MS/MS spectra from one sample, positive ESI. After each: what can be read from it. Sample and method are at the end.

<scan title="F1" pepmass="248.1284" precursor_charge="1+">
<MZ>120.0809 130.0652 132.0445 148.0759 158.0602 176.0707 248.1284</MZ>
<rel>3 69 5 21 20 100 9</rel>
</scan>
Fragment formulas: 176.0707 C10H10NO2+, 158.0602 C10H8NO+, 148.0759 C9H10NO+, 130.0652 C9H8N+. Ion C14H18NO3+, likely [M+H]+ of C14H17NO3; structure open. Elutes at 619 s.

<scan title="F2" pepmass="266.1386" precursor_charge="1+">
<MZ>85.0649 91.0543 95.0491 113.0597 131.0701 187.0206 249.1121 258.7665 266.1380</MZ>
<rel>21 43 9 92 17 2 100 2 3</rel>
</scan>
Main product ions: 249.1121 C14H17O4+, 113.0597 C6H9O2+. Ion C14H20NO4+, likely [M+NH4]+ of C14H16O4; structure open. Elutes at 672 s.

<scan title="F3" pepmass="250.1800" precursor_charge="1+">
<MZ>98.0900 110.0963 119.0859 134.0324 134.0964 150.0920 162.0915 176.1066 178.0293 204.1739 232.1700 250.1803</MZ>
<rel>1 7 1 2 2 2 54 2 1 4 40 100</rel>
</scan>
Peaks explained: 232.1700 C15H22NO+, 162.0915 C10H12NO+. Ion C15H24NO2+, likely [M+H]+ of C15H23NO2; structure open. Elutes at 582 s.

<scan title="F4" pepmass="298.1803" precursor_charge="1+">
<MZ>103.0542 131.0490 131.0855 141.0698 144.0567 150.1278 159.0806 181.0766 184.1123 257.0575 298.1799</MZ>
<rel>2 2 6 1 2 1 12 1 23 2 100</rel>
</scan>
Fragment formulas: 184.1123 C13H14N+, 159.0806 C11H11O+, 131.0855 C10H11+. Ion formula C19H24NO2+; adduct and structure open. Elutes at 625 s.

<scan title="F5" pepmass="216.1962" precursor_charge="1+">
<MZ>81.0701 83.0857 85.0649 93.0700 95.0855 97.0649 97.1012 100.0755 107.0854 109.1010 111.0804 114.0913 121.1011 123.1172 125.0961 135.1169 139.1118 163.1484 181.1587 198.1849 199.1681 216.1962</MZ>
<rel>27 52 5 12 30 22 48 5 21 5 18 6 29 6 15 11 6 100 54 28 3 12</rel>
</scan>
Main product ions: 181.1587 C12H21O+, 163.1484 C12H19+, 97.1012 C7H13+, 83.0857 C6H11+. Ion formula C12H26NO2+; adduct and structure open. Elutes at 631 s.

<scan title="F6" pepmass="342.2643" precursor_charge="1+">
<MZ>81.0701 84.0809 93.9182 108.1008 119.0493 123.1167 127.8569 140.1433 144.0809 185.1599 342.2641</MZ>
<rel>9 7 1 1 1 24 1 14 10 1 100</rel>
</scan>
Ion formula C19H36NO4+; adduct and structure open. Likely class: Fatty Acyls. Elutes at 581 s.

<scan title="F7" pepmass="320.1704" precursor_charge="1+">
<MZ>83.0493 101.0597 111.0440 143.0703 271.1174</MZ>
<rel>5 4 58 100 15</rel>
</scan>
Fragment formulas: 271.1174 C13H19O6+, 143.0703 C7H11O3+, 111.0440 C6H7O2+, 83.0493 C5H7O+. Ion formula C14H26NO7+; adduct and structure open. Elutes at 603 s.

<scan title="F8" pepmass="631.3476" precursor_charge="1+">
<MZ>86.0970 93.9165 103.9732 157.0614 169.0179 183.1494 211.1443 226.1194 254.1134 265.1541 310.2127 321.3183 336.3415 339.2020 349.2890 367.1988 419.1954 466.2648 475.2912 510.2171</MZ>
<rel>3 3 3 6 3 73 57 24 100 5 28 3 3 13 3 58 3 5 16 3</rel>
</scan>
No confident match or formula. Elutes at 597 s.

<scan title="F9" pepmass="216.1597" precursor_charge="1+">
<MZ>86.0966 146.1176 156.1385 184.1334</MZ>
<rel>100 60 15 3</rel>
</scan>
Assigned ions: 156.1385 C9H18NO+, 146.1176 C7H16NO2+, 86.0966 C5H12N+. Ion C11H22NO3+, likely [M+H]+ of C11H21NO3; structure open. Likely class: Carboxylic acids and derivatives. Elutes at 587 s.

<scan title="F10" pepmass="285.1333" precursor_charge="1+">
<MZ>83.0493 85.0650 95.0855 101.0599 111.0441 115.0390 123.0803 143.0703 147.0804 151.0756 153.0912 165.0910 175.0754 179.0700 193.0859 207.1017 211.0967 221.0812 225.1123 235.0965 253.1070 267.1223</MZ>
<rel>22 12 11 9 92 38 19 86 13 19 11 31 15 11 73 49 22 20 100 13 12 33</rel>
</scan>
Assigned ions: 225.1123 C12H17O4+, 111.0441 C6H7O2+. Ion formula C14H21O6+; adduct and structure open. Elutes at 621 s.

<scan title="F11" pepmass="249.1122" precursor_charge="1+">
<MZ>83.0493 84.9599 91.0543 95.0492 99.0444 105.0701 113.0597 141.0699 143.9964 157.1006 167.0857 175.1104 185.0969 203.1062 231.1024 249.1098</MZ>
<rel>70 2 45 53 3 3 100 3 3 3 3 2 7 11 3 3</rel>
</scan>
Main product ions: 113.0597 C6H9O2+, 95.0492 C6H7O+, 91.0543 C7H7+, 83.0493 C5H7O+. Ion formula C14H17O4+; adduct and structure open. Elutes at 610 s.

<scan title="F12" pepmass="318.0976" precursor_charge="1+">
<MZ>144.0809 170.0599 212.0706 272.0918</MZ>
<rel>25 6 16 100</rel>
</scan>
Main product ions: 272.0918 C15H14NO4+, 212.0706 C13H10NO2+, 170.0599 C11H8NO+, 144.0809 C10H10N+. Ion C16H16NO6+, likely [M+H]+ of C16H15NO6; structure open. Elutes at 646 s.

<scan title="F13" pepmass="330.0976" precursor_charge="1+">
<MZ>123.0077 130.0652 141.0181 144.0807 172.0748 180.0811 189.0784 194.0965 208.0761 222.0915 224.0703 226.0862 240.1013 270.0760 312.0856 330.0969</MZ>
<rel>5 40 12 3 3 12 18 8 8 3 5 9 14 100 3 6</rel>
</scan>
Main product ions: 270.0760 C15H12NO4+, 240.1013 C15H14NO2+, 130.0652 C9H8N+. Ion C17H16NO6+, likely [M+H]+ of C17H15NO6; structure open. Likely class: Indoles and derivatives. Elutes at 610 s.

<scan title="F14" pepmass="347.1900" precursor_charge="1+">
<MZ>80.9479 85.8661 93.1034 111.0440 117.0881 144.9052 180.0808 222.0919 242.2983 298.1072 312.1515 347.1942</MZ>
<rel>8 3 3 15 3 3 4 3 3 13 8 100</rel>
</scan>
Unassigned. Elutes at 631 s.

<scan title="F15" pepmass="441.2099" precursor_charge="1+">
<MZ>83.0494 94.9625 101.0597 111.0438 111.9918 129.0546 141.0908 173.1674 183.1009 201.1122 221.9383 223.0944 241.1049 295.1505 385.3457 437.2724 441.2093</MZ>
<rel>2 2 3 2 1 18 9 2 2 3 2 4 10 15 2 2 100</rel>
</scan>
Ion C20H34NaO9+, likely [M+Na]+ of C20H34O9; structure open. Elutes at 624 s.

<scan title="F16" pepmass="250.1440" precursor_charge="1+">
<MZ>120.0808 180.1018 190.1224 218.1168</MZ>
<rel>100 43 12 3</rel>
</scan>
Ion formula C14H20NO3+; adduct and structure open. Likely class: Carboxylic acids and derivatives. Elutes at 635 s.

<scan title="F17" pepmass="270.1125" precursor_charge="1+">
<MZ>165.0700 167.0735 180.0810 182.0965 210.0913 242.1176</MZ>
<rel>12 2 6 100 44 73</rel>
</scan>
Peaks explained: 242.1176 C15H16NO2+, 182.0965 C13H12N+. Ion C16H16NO3+, likely [M+H]+ of C16H15NO3; structure open. Elutes at 638 s.

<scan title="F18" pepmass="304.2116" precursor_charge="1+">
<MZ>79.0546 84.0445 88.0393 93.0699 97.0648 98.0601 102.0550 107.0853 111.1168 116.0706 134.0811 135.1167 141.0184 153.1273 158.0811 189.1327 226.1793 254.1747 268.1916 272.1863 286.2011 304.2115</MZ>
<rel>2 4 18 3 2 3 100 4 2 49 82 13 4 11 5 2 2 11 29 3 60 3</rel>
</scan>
Fragment formulas: 134.0811 C5H12NO3+, 102.0550 C4H8NO2+. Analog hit: 3-hydroxypentanoyl homoserine | CCC(O)CC(=O)NC(CCO)C(=O)O | [M+H]+ | delta +84.0939 | +C6H12. So [M+H]+ of C15H29NO5. Treat the relationship as a lead only. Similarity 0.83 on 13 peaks. Elutes at 662 s.

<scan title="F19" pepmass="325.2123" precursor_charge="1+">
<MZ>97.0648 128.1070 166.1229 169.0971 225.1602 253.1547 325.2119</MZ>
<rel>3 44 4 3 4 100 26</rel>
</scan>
Peaks explained: 253.1547 C13H21N2O3+, 128.1070 C7H14NO+. Ion C17H29N2O4+, likely [M+H]+ of C17H28N2O4; structure open. Elutes at 632 s.

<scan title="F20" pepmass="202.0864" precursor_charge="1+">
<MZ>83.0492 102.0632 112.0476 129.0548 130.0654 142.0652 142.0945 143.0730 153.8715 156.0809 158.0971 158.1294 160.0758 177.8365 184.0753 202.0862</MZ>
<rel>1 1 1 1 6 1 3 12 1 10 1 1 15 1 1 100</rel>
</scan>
Fragment formulas: 184.0753 C12H10NO+, 160.0758 C10H10NO+, 156.0809 C11H10N+, 142.0652 C10H8N+, 130.0654 C9H8N+, 83.0492 C5H7O+. Ion C12H12NO2+, likely [M+H]+ of C12H11NO2; structure open. Elutes at 628 s.

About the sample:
Species: Serratia plymuthica
Acquired on: Q-Exactive
Preparation in this study: Extracts from PDA agar plates; untargeted LC-MS/MS on a Q-Exactive.
Study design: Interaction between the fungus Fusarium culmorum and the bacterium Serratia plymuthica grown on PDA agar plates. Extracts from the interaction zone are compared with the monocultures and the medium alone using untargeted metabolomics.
Treatment: monoculture
Medium: PDA agar
Data set: Fusarium - Serratia Interaction
Repository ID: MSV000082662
